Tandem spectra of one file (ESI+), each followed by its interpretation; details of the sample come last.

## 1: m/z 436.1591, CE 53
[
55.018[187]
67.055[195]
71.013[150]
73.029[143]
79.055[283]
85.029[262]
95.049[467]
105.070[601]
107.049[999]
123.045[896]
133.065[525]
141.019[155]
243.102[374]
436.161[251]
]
C21H26NO9+; most likely C21H22O9 as [M+NH4]+. No structure assigned. Confidence 0.98. Eluted at 6.6 min.
Ranked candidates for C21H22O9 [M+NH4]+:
Equol 7-O-glucuronide, O=C(O)C1OC(Oc2ccc3c(c2)OCC(c2ccc(O)cc2)C3)C(O)C(O)C1O (0.33)
Equol 4'-O-glucuronide, O=C(O)C1OC(Oc2ccc(C3COc4cc(O)ccc4C3)cc2)C(O)C(O)C1O (0.06)
something else (0.61)
Peak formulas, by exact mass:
55.018 C3H3O+
67.055 C5H7+
71.013 C3H3O2+
73.029 C3H5O2+
79.055 C6H7+
85.029 C4H5O2+
95.049 C6H7O+
105.070 C8H9+
107.049 C7H7O+
123.045 C7H7O2+
133.065 C9H9O+
141.019 C6H5O4+
243.102 C15H15O3+
436.161 C21H26NO9+ (precursor)

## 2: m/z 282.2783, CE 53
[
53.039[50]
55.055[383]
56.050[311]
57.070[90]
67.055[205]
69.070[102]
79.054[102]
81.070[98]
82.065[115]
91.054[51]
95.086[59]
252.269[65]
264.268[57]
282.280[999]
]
The ion is C18H36NO+. Confidence 1.00. Eluted at 6.7 min.
Peak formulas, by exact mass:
53.039 C4H5+
55.055 C4H7+
56.050 C3H6N+
57.070 C4H9+
67.055 C5H7+
69.070 C5H9+
79.054 C6H7+
81.070 C6H9+
82.065 C5H8N+
91.054 C7H7+
95.086 C7H11+
252.269 C17H34N+ (loss of CH2O)
282.280 C18H36NO+ (precursor)

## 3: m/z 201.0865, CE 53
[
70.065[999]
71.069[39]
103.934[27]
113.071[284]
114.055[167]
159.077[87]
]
The ion is C8H13N2O4+. Class: Carboxylic acids and derivatives. Confidence 0.99. Eluted at 6.7 min.
Peak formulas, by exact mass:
70.065 C4H8N+
113.071 C5H9N2O+ (loss of C3H4O3)
114.055 C5H8NO2+ (loss of C3H5NO2)
159.077 C6H11N2O3+ (loss of C2H2O)

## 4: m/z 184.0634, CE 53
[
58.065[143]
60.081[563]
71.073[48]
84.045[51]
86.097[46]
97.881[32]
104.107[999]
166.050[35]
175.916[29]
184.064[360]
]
The ion is C5H14NO4S+. Class: Organic sulfuric acids and derivatives. Confidence 1.00. Eluted at 6.7 min.
Peak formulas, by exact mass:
58.065 C3H8N+
60.081 C3H10N+
84.045 C4H6NO+
86.097 C5H12N+ (loss of H2O4S)
104.107 C5H14NO+ (loss of SO3)
184.064 C5H14NO4S+ (precursor)

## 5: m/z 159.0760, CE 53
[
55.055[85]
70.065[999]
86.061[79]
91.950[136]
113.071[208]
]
The ion is C6H11N2O3+. Possibly formed in the source. Confidence 0.98. Eluted at 6.7 min.
Peak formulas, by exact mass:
55.055 C4H7+
70.065 C4H8N+ (loss of C2H3NO3)
86.061 C4H8NO+ (loss of C2H3NO2)
113.071 C5H9N2O+ (loss of CH2O2)

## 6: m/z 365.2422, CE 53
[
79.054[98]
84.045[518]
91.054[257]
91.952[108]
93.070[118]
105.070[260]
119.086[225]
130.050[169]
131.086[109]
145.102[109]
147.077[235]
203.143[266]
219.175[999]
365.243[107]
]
C20H33N2O4+; most likely C20H32N2O4 as [M+H]+. No structure assigned. Confidence 0.97. Eluted at 6.7 min.
Ranked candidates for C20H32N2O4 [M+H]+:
CC(C)(C)c1cc(CNC(CCC(N)=O)C(=O)O)cc(C(C)(C)C)c1O (in silico) (0.09)
CC(C)(C)c1cc(CNC(=O)CCC(N)C(=O)O)cc(C(C)(C)C)c1O (in silico) (0.05)
something else (0.86)
Peak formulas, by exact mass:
79.054 C6H7+
84.045 C4H6NO+
91.054 C7H7+
93.070 C7H9+
105.070 C8H9+
119.086 C9H11+
130.050 C5H8NO3+
131.086 C10H11+
145.102 C11H13+
147.077 C5H11N2O3+
203.143 C14H19O+
219.175 C15H23O+
365.243 C20H33N2O4+ (precursor)

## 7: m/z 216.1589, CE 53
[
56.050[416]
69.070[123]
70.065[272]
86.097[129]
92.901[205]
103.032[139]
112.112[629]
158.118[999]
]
C11H22NO3+; most likely C11H21NO3 as [M+H]+. No structure assigned. Class: Carboxylic acids and derivatives. Confidence 0.99. Eluted at 6.8 min.
Ranked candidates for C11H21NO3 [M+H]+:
CC(=O)CC(C)NC(CC(C)C)C(=O)O (0.30)
CCC(C)C(NC(C)CC(C)=O)C(=O)O (0.06)
something else (0.64)
Peak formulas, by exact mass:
56.050 C3H6N+
69.070 C5H9+
70.065 C4H8N+
86.097 C5H12N+
112.112 C7H14N+
158.118 C8H16NO2+ (loss of C3H6O)

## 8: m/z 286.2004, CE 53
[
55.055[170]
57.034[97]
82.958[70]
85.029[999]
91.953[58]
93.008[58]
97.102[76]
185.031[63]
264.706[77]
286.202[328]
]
The ion is C15H28NO4+. Confidence 1.00. Eluted at 6.8 min.
Peak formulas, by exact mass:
55.055 C4H7+
57.034 C3H5O+
85.029 C4H5O2+
97.102 C7H13+
286.202 C15H28NO4+ (precursor)

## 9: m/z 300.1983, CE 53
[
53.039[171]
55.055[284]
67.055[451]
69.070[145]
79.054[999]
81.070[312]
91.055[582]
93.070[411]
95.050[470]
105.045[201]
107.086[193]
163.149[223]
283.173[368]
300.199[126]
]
The ion is C16H30NO2S+. Confidence 0.98. Eluted at 6.9 min.
Peak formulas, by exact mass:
53.039 C4H5+
55.055 C4H7+
67.055 C5H7+
69.070 C5H9+
79.054 C6H7+
81.070 C6H9+
91.055 C7H7+
93.070 C7H9+
95.050 C6H7O+
107.086 C8H11+
163.149 C12H19+
283.173 C16H27O2S+ (loss of NH3)
300.199 C16H30NO2S+ (precursor)

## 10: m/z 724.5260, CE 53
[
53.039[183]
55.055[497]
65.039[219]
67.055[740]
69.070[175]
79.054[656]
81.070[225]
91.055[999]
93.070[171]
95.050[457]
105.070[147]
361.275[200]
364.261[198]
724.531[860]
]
The ion is C41H75NO7P+. Confidence 0.96. Eluted at 7.0 min.
Peak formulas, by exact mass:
53.039 C4H5+
55.055 C4H7+
65.039 C5H5+
67.055 C5H7+
69.070 C5H9+
79.054 C6H7+
81.070 C6H9+
91.055 C7H7+
93.070 C7H9+
95.050 C6H7O+
105.070 C8H9+
361.275 C23H37O3+
364.261 C22H36O4+•
724.531 C41H75NO7P+ (precursor)

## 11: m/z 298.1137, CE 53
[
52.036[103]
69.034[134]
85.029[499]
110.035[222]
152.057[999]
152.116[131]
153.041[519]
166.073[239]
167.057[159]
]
The ion is C11H16N5O5+. Confidence 1.00. Eluted at 7.0 min.
Peak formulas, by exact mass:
69.034 C4H5O+
85.029 C4H5O2+
110.035 C4H4N3O+
152.057 C5H6N5O+
153.041 C5H5N4O2+
166.073 C6H8N5O+
167.057 C6H7N4O2+

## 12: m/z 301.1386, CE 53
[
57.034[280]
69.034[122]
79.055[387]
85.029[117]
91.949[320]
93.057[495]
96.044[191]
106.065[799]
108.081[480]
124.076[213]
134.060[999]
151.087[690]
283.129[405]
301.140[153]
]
C13H21N2O6+; most likely C13H20N2O6 as [M+H]+. No structure assigned. Confidence 0.71. Eluted at 7.1 min.
Peak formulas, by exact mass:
57.034 C3H5O+
69.034 C4H5O+
79.055 C6H7+
85.029 C4H5O2+
93.057 C6H7N+•
96.044 C5H6NO+
106.065 C7H8N+
108.081 C7H10N+
124.076 C7H10NO+
134.060 C8H8NO+
151.087 C8H11N2O+
283.129 C13H19N2O5+ (loss of H2O)
301.140 C13H21N2O6+ (precursor)

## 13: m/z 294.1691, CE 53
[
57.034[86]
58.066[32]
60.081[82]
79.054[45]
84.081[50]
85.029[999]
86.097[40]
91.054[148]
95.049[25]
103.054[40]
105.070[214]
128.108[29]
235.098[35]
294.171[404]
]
The ion is C16H24NO4+. Confidence 1.00. Eluted at 7.2 min.
Peak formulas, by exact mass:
57.034 C3H5O+
60.081 C3H10N+
79.054 C6H7+
84.081 C5H10N+
85.029 C4H5O2+
91.054 C7H7+
103.054 C8H7+
105.070 C8H9+
294.171 C16H24NO4+ (precursor)

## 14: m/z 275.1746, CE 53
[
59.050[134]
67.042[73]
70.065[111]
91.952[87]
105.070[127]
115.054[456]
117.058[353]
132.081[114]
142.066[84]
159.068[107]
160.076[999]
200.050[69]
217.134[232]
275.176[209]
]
The ion is C16H23N2O2+. Confidence 0.95. Eluted at 7.2 min.
Peak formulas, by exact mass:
59.050 C3H7O+
70.065 C4H8N+
105.070 C8H9+
115.054 C9H7+
117.058 C8H7N+•
132.081 C9H10N+
142.066 C10H8N+
159.068 C10H9NO+•
160.076 C10H10NO+
217.134 C13H17N2O+ (loss of C3H6O)
275.176 C16H23N2O2+ (precursor)

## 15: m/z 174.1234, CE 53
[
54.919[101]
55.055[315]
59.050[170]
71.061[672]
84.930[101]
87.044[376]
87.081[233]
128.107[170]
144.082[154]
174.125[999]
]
The ion is C7H16N3O2+. Confidence 0.97. Eluted at 7.4 min.
Peak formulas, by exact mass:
55.055 C4H7+
59.050 C3H7O+
71.061 C3H7N2+
87.044 C4H7O2+ (loss of C3H9N3)
87.081 C5H11O+ (loss of C2H5N3O)
174.125 C7H16N3O2+ (precursor)

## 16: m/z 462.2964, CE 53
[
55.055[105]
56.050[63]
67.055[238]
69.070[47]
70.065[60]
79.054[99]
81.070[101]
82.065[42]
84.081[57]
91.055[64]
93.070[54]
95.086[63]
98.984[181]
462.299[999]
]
Best ion formula, uncertain: C23H45NO6P+. Another ion of the same compound would help confirm this. Confidence 0.66. Eluted at 7.9 min.
Peak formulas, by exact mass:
55.055 C4H7+
56.050 C3H6N+
67.055 C5H7+
69.070 C5H9+
70.065 C4H8N+
79.054 C6H7+
81.070 C6H9+
82.065 C5H8N+
84.081 C5H10N+
91.055 C7H7+
93.070 C7H9+
95.086 C7H11+
98.984 H4O4P+
462.299 C23H45NO6P+ (precursor)

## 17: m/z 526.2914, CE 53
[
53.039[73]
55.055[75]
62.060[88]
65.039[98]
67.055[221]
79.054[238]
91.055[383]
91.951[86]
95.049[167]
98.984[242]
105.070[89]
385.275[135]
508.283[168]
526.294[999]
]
Level 3: LPE 22:6 | C27H44NO7P | [M+H]+. Double-bond position and branching are not determined. Eluted at 8.0 min.
Peak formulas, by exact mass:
53.039 C4H5+
55.055 C4H7+
62.060 C2H8NO+
65.039 C5H5+
67.055 C5H7+
79.054 C6H7+
91.055 C7H7+
95.049 C6H7O+
98.984 H4O4P+
105.070 C8H9+
385.275 C25H37O3+
508.283 C27H43NO6P+ (loss of H2O)
526.294 C27H45NO7P+ (precursor)

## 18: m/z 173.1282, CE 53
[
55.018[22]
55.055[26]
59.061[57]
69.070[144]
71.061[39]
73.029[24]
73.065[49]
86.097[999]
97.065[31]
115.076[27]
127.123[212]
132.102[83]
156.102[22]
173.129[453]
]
C8H17N2O2+; most likely C8H16N2O2 as [M+H]+. No structure assigned. Confidence 0.99. Eluted at 8.1 min.
Ranked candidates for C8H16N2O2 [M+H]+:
CC(N)=NC(CC(C)C)C(=O)O (in silico) (0.13)
something else (0.87)
Peak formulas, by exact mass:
59.061 C2H7N2+
69.070 C5H9+
73.065 C4H9O+
86.097 C5H12N+ (loss of C3H5NO2)
127.123 C7H15N2+ (loss of CH2O2)
132.102 C6H14NO2+ (loss of C2H3N)
173.129 C8H17N2O2+ (precursor)

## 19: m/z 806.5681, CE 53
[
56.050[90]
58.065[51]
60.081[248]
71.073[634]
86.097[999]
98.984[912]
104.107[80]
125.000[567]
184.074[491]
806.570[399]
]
[M+H]+ of PC 38:6, C46H80NO8P. Confidence 0.95. Eluted at 8.2 min.
Peak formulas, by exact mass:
56.050 C3H6N+
58.065 C3H8N+
60.081 C3H10N+
86.097 C5H12N+
98.984 H4O4P+
104.107 C5H14NO+
125.000 C2H6O4P+
184.074 C5H15NO4P+
806.570 C46H81NO8P+ (precursor)

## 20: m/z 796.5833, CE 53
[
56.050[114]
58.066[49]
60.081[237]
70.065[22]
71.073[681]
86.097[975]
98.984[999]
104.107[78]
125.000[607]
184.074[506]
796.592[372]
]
The ion is C45H83NO8P+. Class: Glycerophospholipids. Confidence 0.94. Eluted at 8.3 min.
Peak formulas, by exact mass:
56.050 C3H6N+
58.066 C3H8N+
60.081 C3H10N+
86.097 C5H12N+
98.984 H4O4P+
104.107 C5H14NO+
125.000 C2H6O4P+
184.074 C5H15NO4P+
796.592 C45H83NO8P+ (precursor)

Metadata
Organism: Rattus norvegicus
Acquired on: Thermo Q Exactive Orbitrap
Sample: treatment: fluoxetine; material: serum; health: chronic social isolation (depression model); dose: 15 mg/kg/day; time: 3 weeks treatment; group: Chronic social isolation
Project: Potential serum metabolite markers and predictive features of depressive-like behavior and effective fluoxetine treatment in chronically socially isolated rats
